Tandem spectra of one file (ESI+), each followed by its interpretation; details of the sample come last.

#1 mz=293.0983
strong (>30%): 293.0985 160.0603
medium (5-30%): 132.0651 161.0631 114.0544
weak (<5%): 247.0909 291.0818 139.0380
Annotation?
EDTA, O=C(O)CN(CCN(CC(=O)O)CC(=O)O)CC(=O)O; C10H16N2O8, [M+H]+. No standard was run. Class: Carboxylic acids and derivatives. Confidence 0.93. Elutes at 0.8 min.
Annotated peaks: 293.0985 C10H17N2O8+ precursor; 247.0909 C9H15N2O6+ loss of CH2O2; 160.0603 C6H10NO4+ from *CCN(CC(=O)O)CC(=O)O; 139.0380 C7H7O3+; 132.0651 C5H10NO3+; 114.0544 C5H8NO2+
Structure candidates for C10H16N2O8 [M+H]+, most likely first: EDTA, O=C(O)CN(CCN(CC(=O)O)CC(=O)O)CC(=O)O, p=0.93; none of these, p=0.07

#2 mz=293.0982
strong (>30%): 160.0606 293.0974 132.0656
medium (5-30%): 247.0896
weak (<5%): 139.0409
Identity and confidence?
EDTA, O=C(O)CN(CCN(CC(=O)O)CC(=O)O)CC(=O)O; C10H16N2O8, [M+H]+. No standard was run. Class: Carboxylic acids and derivatives. Confidence 0.93. Elutes at 0.8 min.
Annotated peaks: 293.0974 C10H17N2O8+ precursor; 160.0606 C6H10NO4+ from *CCN(CC(=O)O)CC(=O)O; 132.0656 C5H10NO3+
Structure candidates for C10H16N2O8 [M+H]+, most likely first: EDTA, O=C(O)CN(CCN(CC(=O)O)CC(=O)O)CC(=O)O, p=0.93; none of these, p=0.07

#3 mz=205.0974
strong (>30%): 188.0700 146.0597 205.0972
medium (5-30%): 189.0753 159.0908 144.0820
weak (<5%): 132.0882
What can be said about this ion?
[M+H]+, C11H12N2O2, NC(Cc1c[nH]c2ccccc12)C(=O)O, Tryptophan [level 2] Alternative with the same formula: O=C(O)CNCc1c[nH]c2ccccc12. Compound class: Organoheterocyclic compounds > Indoles and derivatives. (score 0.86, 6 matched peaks). Elutes at 0.8 min.
Annotated peaks: 205.0972 C11H13N2O2+ precursor; 188.0700 C11H10NO2+ loss of NH3; 146.0597 C9H8NO+ loss of C2H5NO

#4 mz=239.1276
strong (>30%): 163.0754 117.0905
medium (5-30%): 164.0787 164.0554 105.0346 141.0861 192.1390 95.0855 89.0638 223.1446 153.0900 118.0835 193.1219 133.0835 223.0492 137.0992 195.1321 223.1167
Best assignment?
C13H19O4+; most likely C13H18O4 as [M+H]+. No structure assigned. Class: Benzene and substituted derivatives. Confidence 0.97. Elutes at 0.9 min.
Annotated peaks: 193.1219 C12H17O2+ loss of CH2O2; 163.0754 C10H11O2+ loss of C3H8O2; 153.0900 C9H13O2+ loss of C4H6O2; 117.0905 C6H13O2+; 105.0346 C7H5O+; 95.0855 C7H11+
Structure candidates for C13H18O4 [M+H]+, most likely first: 1-(2-hydroxypropoxy)propan-2-yl benzoate, CC(O)COCC(C)OC(=O)c1ccccc1, p=0.35; 1-(1-hydroxypropan-2-yloxy)propan-2-yl benzoate, CC(CO)OCC(C)OC(=O)c1ccccc1, p=0.08; none of these, p=0.57

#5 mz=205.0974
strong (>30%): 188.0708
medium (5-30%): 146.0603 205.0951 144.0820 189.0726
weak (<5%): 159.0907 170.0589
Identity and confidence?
[M+H]+ of Tryptophan (C11H12N2O2); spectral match. c1ccc2c(CC(N)C(=O)O)c[nH]c2c1 Ambiguous: O=C(O)CNCc1c[nH]c2ccccc12 fits too. Belongs to Organoheterocyclic compounds > Indoles and derivatives. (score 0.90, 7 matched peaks). Elutes at 1.1 min.
Annotated peaks: 205.0951 C11H13N2O2+ precursor; 188.0708 C11H10NO2+ loss of NH3; 170.0589 C11H8NO+ loss of H2O + NH3; 159.0907 C10H11N2+ loss of CH2O2; 146.0603 C9H8NO+ loss of C2H5NO

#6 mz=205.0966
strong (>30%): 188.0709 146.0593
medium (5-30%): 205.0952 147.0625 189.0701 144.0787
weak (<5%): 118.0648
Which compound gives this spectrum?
Putatively Tryptophan (C11H12N2O2, [M+H]+): NC(Cc1c[nH]c2ccccc12)C(=O)O Could also be O=C(O)CNCc1c[nH]c2ccccc12. Compound class: Organoheterocyclic compounds > Indoles and derivatives. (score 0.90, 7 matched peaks). Elutes at 1.2 min.
Annotated peaks: 205.0952 C11H13N2O2+ precursor; 188.0709 C11H10NO2+ loss of NH3; 146.0593 C9H8NO+ loss of C2H5NO; 118.0648 C8H8N+ loss of C3H5NO2

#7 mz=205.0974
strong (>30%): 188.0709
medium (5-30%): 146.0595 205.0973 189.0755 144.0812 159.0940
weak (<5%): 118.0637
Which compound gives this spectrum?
Neutral formula C11H12N2O2 ([M+H]+); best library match Tryptophan, SMILES NC(Cc1c[nH]c2ccccc12)C(=O)O. Alternative with the same formula: O=C(O)CNCc1c[nH]c2ccccc12. Class: Organoheterocyclic compounds / Indoles and derivatives. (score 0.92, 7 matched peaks). Elutes at 1.3 min.
Annotated peaks: 205.0973 C11H13N2O2+ precursor; 188.0709 C11H10NO2+ loss of NH3; 146.0595 C9H8NO+ loss of C2H5NO; 144.0812 C10H10N+ loss of CH3NO2

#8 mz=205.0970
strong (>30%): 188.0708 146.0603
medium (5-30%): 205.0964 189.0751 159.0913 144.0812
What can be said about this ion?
Putatively Tryptophan (C11H12N2O2, [M+H]+): NC(Cc1c[nH]c2ccccc12)C(=O)O The spectrum does not separate it from O=C(O)CNCc1c[nH]c2ccccc12. Belongs to Indoles and derivatives. Elutes at 1.3 min.
Annotated peaks: 205.0964 C11H13N2O2+ precursor; 188.0708 C11H10NO2+ loss of NH3; 159.0913 C10H11N2+ loss of CH2O2; 146.0603 C9H8NO+ loss of C2H5NO; 144.0812 C10H10N+ loss of CH3NO2

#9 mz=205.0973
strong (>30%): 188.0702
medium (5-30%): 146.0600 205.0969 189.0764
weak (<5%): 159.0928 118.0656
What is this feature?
[M+H]+, C11H12N2O2, NC(Cc1c[nH]c2ccccc12)C(=O)O, Tryptophan [level 2] The spectrum does not separate it from O=C(O)CNCc1c[nH]c2ccccc12. Belongs to Organoheterocyclic compounds / Indoles and derivatives. Elutes at 1.3 min.
Annotated peaks: 205.0969 C11H13N2O2+ precursor; 188.0702 C11H10NO2+ loss of NH3; 159.0928 C10H11N2+ loss of CH2O2; 146.0600 C9H8NO+ loss of C2H5NO; 118.0656 C8H8N+ loss of C3H5NO2

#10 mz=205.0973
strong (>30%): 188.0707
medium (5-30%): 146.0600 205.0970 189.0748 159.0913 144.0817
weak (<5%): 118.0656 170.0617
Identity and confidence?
Putatively Tryptophan (C11H12N2O2, [M+H]+): NC(Cc1c[nH]c2ccccc12)C(=O)O The spectrum does not separate it from O=C(O)CNCc1c[nH]c2ccccc12. (Organoheterocyclic compounds > Indoles and derivatives). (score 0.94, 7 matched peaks). Elutes at 1.3 min.
Annotated peaks: 205.0970 C11H13N2O2+ precursor; 188.0707 C11H10NO2+ loss of NH3; 159.0913 C10H11N2+ loss of CH2O2; 146.0600 C9H8NO+ loss of C2H5NO; 144.0817 C10H10N+ loss of CH3NO2; 118.0656 C8H8N+ loss of C3H5NO2

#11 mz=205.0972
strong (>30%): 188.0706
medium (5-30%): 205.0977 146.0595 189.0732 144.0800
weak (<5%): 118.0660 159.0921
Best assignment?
Tryptophan, C11H12N2O2, [M+H]+, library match (level 2). SMILES c1cccc2c(CC(N)C(=O)O)c[nH]c12 Could also be O=C(O)CNCc1c[nH]c2ccccc12. Compound class: Organoheterocyclic compounds / Indoles and derivatives. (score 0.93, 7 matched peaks). Elutes at 1.4 min.
Annotated peaks: 205.0977 C11H13N2O2+ precursor; 188.0706 C11H10NO2+ loss of NH3; 159.0921 C10H11N2+ loss of CH2O2; 146.0595 C9H8NO+ loss of C2H5NO; 144.0800 C10H10N+ loss of CH3NO2; 118.0660 C8H8N+ loss of C3H5NO2

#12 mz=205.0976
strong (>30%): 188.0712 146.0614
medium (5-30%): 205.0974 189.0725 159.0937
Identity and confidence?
Neutral formula C11H12N2O2 ([M+H]+); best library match Tryptophan, SMILES O=C(O)C(N)Cc1c[nH]c2ccccc12. The spectrum does not separate it from O=C(O)CNCc1c[nH]c2ccccc12. Compound class: Organoheterocyclic compounds / Indoles and derivatives. Elutes at 1.4 min.
Annotated peaks: 205.0974 C11H13N2O2+ precursor; 188.0712 C11H10NO2+ loss of NH3

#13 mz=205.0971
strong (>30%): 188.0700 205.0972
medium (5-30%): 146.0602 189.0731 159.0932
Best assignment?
Tryptophan, C11H12N2O2, [M+H]+, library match (level 2). SMILES NC(Cc1c[nH]c2ccccc12)C(=O)O Alternative with the same formula: O=C(O)CNCc1c[nH]c2ccccc12. Class: Indoles and derivatives. Elutes at 1.4 min.
Annotated peaks: 205.0972 C11H13N2O2+ precursor; 188.0700 C11H10NO2+ loss of NH3; 146.0602 C9H8NO+ loss of C2H5NO

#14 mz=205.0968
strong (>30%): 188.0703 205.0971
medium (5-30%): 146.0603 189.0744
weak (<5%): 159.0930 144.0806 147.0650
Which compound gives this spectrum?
Putatively Tryptophan (C11H12N2O2, [M+H]+): NC(Cc1c[nH]c2ccccc12)C(=O)O The spectrum does not separate it from O=C(O)CNCc1c[nH]c2ccccc12. Class: Organoheterocyclic compounds > Indoles and derivatives. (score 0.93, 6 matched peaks). Elutes at 1.4 min.
Annotated peaks: 205.0971 C11H13N2O2+ precursor; 188.0703 C11H10NO2+ loss of NH3; 146.0603 C9H8NO+ loss of C2H5NO; 144.0806 C10H10N+ loss of CH3NO2

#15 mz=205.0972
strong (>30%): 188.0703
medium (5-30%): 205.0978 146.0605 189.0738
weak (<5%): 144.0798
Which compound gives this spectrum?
[M+H]+, C11H12N2O2, NC(Cc1c[nH]c2ccccc12)C(=O)O, Tryptophan [level 2] Ambiguous: O=C(O)CNCc1c[nH]c2ccccc12 fits too. Class: Indoles and derivatives. Elutes at 1.4 min.
Annotated peaks: 205.0978 C11H13N2O2+ precursor; 188.0703 C11H10NO2+ loss of NH3; 146.0605 C9H8NO+ loss of C2H5NO; 144.0798 C10H10N+ loss of CH3NO2

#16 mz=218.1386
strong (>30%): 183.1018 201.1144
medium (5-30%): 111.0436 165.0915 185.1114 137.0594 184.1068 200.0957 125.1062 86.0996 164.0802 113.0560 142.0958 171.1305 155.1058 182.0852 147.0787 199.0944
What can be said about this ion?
Ion formula C10H20NO4+; adduct and structure open. Confidence 0.99. Elutes at 1.8 min.
Annotated peaks: 183.1018 C10H15O3+ loss of H2O + NH3; 165.0915 C10H13O2+ loss of 2 H2O + NH3; 155.1058 C9H15O2+ loss of CH5NO2; 137.0594 C8H9O2+ loss of C2H11NO2; 111.0436 C6H7O2+

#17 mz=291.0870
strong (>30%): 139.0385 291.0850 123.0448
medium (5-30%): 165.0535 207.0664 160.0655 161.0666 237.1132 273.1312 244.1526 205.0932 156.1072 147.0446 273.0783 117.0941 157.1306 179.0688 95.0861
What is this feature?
Ion formula C15H15O6+; adduct and structure open. Class: Flavonoids. Confidence 1.00. Elutes at 1.8 min.
Annotated peaks: 291.0850 C15H15O6+ precursor; 207.0664 C11H11O4+ loss of C4H4O2; 179.0688 C10H11O3+; 165.0535 C9H9O3+; 147.0446 C9H7O2+; 139.0385 C7H7O3+; 123.0448 C7H7O2+; 95.0861 C7H11+
Structure candidates for C15H14O6 [M+H]+, most likely first: epicatechin, Oc1cc(O)c2c(c1)OC(c1ccc(O)c(O)c1)C(O)C2, p=0.25; 2-(2,3-dihydroxyphenyl)-3,4-dihydro-2H-chromene-3,5,7-triol, Oc1cc(O)c2c(c1)OC(c1cccc(O)c1O)C(O)C2, p=0.09; 3`,4,4`,5,7-Pentahydroxyflavan, Oc1cc(O)c2c(c1)OC(c1ccc(O)c(O)c1)CC2O, p=0.03; none of these, p=0.63

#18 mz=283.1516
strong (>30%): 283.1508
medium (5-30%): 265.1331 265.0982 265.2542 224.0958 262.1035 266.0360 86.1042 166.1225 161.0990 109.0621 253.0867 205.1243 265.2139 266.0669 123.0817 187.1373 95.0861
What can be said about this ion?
No confident match or formula. Elutes at 2.0 min.

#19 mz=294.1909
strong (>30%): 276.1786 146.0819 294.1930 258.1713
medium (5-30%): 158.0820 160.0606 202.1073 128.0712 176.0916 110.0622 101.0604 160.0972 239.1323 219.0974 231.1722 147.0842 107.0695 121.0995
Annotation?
C13H28NO6+; most likely C13H27NO6 as [M+H]+. No structure assigned. Confidence 0.83. Elutes at 2.4 min.
Annotated peaks: 294.1930 C13H28NO6+ precursor; 276.1786 C13H26NO5+ loss of H2O; 258.1713 C13H24NO4+ loss of 2 H2O; 176.0916 C7H14NO4+; 160.0972 C7H14NO3+; 160.0606 C6H10NO4+; 158.0820 C7H12NO3+; 146.0819 C6H12NO3+; 128.0712 C6H10NO2+; 107.0695 C4H11O3+; 101.0604 C5H9O2+

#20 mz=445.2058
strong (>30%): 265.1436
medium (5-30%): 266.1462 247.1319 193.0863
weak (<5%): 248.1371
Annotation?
C21H32O10, [M+H]+: CC(C=CC1(O)C2(C)COC1(C)CC(OC1OC(CO)C(O)C(O)C1O)C2)=CC(=O)O or an isomer (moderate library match). (Lipids and lipid-like molecules > Prenol lipids). Elutes at 2.5 min.
Annotated peaks: 265.1436 C15H21O4+; 247.1319 C15H19O3+; 193.0863 C11H13O3+

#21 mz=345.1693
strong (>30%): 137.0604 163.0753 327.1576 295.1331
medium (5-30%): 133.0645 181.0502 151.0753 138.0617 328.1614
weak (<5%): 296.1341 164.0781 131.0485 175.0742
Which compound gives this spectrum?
Ion formula C20H25O5+; adduct and structure open. Class: Dibenzylbutane lignans. Confidence 1.00. Elutes at 3.1 min.
Annotated peaks: 327.1576 C20H23O4+ loss of H2O; 295.1331 C19H19O3+ loss of CH6O2; 181.0502 C9H9O4+; 175.0742 C11H11O2+; 163.0753 C10H11O2+; 151.0753 C9H11O2+; 137.0604 C8H9O2+; 133.0645 C9H9O+; 131.0485 C9H7O+

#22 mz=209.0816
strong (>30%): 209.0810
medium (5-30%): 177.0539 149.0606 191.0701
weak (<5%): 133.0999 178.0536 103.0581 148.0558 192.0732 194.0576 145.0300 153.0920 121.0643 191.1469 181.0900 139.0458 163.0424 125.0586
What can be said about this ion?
Ion formula C11H13O4+; adduct and structure open. Confidence 0.98. Elutes at 3.2 min.
Annotated peaks: 209.0810 C11H13O4+ precursor; 194.0576 C10H10O4+•; 191.0701 C11H11O3+ loss of H2O; 177.0539 C10H9O3+ loss of CH4O; 153.0920 C9H13O2+ loss of C2O2; 149.0606 C9H9O2+ loss of C2H4O2; 125.0586 C7H9O2+ loss of C4H4O2; 121.0643 C8H9O+ loss of C3H4O3

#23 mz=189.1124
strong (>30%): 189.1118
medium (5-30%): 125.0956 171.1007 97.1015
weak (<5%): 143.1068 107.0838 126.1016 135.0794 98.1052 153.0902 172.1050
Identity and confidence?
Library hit: Azelaic acid; C9H16O4; [M+H]+; C(CCCCCCC(=O)O)C(=O)O. Class: Lipids and lipid-like molecules / Fatty Acyls. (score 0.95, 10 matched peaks). Elutes at 3.2 min.
Annotated peaks: 189.1118 C9H17O4+ precursor; 171.1007 C9H15O3+ loss of H2O; 153.0902 C9H13O2+ loss of 2 H2O; 143.1068 C8H15O2+ loss of CH2O2; 135.0794 C9H11O+ loss of 3 H2O; 125.0956 C8H13O+ loss of CH2O2 + H2O; 97.1015 C7H13+ loss of C2H4O4

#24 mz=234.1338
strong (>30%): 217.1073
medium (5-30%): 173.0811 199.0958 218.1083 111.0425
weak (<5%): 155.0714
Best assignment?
Ion formula C10H20NO5+; adduct and structure open. Confidence 1.00. Elutes at 3.3 min.
Annotated peaks: 217.1073 C10H17O5+ loss of NH3; 199.0958 C10H15O4+ loss of H2O + NH3; 173.0811 C8H13O4+ loss of C2H7NO; 155.0714 C8H11O3+ loss of C2H9NO2

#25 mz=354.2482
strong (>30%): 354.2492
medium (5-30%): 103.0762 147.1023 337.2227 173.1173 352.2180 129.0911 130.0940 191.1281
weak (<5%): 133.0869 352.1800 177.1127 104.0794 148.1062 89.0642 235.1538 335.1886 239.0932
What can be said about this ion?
C16H36NO7+; most likely C16H32O7 as [M+NH4]+. No structure assigned. Class: Organooxygen compounds. Confidence 0.94. Elutes at 3.5 min.
Annotated peaks: 354.2492 C16H36NO7+ precursor; 337.2227 C16H33O7+ loss of NH3; 235.1538 C11H23O5+; 191.1281 C9H19O4+; 177.1127 C8H17O4+; 173.1173 C9H17O3+; 147.1023 C7H15O3+; 133.0869 C6H13O3+; 129.0911 C7H13O2+; 103.0762 C5H11O2+
Structure candidates for C16H32O7 [M+NH4]+, most likely first: C=CCOCCOCCOCCOCCOCCOCCOC, p=0.30; none of these, p=0.70

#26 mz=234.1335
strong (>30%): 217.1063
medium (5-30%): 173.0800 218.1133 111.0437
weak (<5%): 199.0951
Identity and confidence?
Ion formula C10H20NO5+; adduct and structure open. Confidence 1.00. Elutes at 3.6 min.
Annotated peaks: 217.1063 C10H17O5+ loss of NH3; 199.0951 C10H15O4+ loss of H2O + NH3; 173.0800 C8H13O4+ loss of C2H7NO; 111.0437 C6H7O2+

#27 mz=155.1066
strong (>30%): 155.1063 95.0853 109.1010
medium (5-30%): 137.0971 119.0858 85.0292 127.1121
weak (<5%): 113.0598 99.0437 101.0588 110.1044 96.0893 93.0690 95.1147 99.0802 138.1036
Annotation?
Ion formula C9H15O2+; adduct and structure open. Confidence 1.00. Elutes at 3.6 min.
Annotated peaks: 155.1063 C9H15O2+ precursor; 137.0971 C9H13O+ loss of H2O; 127.1121 C8H15O+ loss of CO; 119.0858 C9H11+ loss of 2 H2O; 113.0598 C6H9O2+ loss of C3H6; 109.1010 C8H13+ loss of CH2O2; 101.0588 C5H9O2+ loss of C4H6; 99.0802 C6H11O+ loss of C3H4O; 99.0437 C5H7O2+ loss of C4H8; 95.0853 C7H11+ loss of C2H4O2; 93.0690 C7H9+ loss of C2H6O2; 85.0292 C4H5O2+ loss of C5H10

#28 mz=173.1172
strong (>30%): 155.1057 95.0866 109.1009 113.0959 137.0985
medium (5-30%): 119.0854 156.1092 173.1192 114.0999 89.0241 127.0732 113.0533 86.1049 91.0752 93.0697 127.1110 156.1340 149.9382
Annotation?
Ion formula C9H17O3+; adduct and structure open. Confidence 1.00. Elutes at 3.7 min.
Annotated peaks: 155.1057 C9H15O2+ loss of H2O; 127.1110 C8H15O+ loss of CH2O2; 119.0854 C9H11+ loss of 3 H2O; 113.0959 C7H13O+ loss of C2H4O2; 109.1009 C8H13+ loss of CH2O2 + H2O; 95.0866 C7H11+ loss of C2H6O3; 93.0697 C7H9+ loss of C2H8O3; 91.0752 C4H11O2+ loss of C5H6O; 89.0241 C3H5O3+ loss of C6H12

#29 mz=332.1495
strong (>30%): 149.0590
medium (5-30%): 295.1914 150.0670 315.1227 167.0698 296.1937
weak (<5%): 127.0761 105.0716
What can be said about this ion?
Ion formula C18H22NO5+; adduct and structure open. Confidence 0.95. Elutes at 3.7 min.
Annotated peaks: 315.1227 C18H19O5+ loss of NH3; 167.0698 C9H11O3+; 149.0590 C9H9O2+; 127.0761 C7H11O2+

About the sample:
Organism listed for the study: Homo sapiens
Acquired on: maXis
Preparation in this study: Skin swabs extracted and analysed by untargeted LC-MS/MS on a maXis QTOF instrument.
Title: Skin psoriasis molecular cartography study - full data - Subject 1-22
